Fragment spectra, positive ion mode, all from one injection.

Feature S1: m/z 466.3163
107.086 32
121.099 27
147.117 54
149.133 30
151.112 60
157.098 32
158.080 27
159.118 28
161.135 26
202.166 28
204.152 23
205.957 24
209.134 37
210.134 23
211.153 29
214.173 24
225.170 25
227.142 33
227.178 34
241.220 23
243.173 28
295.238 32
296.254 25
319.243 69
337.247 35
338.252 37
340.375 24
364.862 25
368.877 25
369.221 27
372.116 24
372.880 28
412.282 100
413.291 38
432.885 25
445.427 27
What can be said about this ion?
The ion is C26H44NO6+. Likely class: Steroids and steroid derivatives. (p = 0.97). Observed at 4.2 min.

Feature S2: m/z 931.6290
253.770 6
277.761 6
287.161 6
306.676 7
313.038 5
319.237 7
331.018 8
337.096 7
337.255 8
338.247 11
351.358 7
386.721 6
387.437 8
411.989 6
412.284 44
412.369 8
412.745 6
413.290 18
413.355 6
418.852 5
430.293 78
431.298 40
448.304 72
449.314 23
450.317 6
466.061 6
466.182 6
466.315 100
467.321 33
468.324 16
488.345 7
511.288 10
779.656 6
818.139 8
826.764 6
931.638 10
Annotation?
The ion is C52H87N2O12+. Likely class: Steroids and steroid derivatives. (p = 1.00). Observed at 4.8 min.

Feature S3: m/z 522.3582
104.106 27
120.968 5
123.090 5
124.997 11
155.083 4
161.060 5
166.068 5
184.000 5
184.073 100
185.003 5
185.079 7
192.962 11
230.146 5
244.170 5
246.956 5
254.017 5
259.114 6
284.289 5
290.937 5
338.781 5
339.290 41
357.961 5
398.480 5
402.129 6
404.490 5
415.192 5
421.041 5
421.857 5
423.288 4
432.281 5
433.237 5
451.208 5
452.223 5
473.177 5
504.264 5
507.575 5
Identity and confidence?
The ion is C26H53NO7P+. Likely class: Glycerophospholipids. (p = 0.97). Observed at 6.3 min.

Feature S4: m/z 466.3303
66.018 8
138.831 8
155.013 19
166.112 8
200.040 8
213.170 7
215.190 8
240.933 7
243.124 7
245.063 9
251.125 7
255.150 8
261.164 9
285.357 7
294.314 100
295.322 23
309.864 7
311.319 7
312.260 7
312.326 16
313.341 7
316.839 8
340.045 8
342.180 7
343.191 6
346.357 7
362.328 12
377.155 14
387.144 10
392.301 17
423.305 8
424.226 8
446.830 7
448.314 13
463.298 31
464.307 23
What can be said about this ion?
The ion is C23H49NO6P+. Likely class: Glycerophospholipids. (p = 0.90). Observed at 6.9 min.

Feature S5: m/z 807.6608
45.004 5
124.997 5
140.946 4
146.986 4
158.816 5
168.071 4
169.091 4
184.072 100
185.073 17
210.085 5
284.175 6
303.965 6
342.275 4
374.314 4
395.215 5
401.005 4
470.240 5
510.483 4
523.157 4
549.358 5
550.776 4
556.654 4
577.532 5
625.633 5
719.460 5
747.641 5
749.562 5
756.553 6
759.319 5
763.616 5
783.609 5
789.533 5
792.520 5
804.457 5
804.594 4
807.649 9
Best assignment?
The ion is C44H92N2O8P+. Likely class: Glycerophospholipids. (p = 0.90). Observed at 7.1 min.

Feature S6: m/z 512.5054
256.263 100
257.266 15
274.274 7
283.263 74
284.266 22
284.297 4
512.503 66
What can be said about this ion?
The ion is C32H66NO3+. (p = 0.99). Observed at 8.6 min.

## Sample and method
Source given for the study: Bryozoan and Tunicates
MS platform: maXis
Study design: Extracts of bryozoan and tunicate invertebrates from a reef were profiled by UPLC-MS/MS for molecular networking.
Preparation in this study: Invertebrate extracts analysed by UPLC-MS/MS on a maXis instrument.
Method: UPLC-MS/MS, maXis
Material: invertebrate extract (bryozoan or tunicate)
Title: Moorea Reef Invertebrate Interactions UPLC MS/MS
Keywords: SILAC, Yeast
MassIVE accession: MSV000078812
